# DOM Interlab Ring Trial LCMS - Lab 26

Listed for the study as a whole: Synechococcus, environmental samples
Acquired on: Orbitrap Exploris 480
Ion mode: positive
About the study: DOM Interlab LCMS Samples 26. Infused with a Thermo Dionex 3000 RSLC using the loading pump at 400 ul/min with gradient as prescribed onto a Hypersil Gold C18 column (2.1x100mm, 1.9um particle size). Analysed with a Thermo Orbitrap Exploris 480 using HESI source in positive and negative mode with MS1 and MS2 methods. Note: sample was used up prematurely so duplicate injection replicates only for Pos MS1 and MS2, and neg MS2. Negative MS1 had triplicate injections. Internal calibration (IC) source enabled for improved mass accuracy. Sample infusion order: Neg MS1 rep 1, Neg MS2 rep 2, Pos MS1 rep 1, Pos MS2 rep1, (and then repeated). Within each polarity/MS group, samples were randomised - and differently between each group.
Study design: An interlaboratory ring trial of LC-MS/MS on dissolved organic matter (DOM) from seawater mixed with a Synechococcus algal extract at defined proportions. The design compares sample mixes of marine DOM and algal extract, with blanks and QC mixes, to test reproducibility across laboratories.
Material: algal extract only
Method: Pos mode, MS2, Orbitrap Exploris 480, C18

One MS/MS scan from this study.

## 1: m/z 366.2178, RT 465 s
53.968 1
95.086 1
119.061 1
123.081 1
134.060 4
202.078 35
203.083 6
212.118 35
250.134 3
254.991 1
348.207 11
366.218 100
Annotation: Tentative composition C22H28N3O2+.
Peak formulas, by exact mass: 134.060 C8H8NO+; 212.118 C13H14N3+; 250.134 C16H16N3+; 348.207 C22H26N3O+ loss of H2O; 366.218 C22H28N3O2+ (precursor)
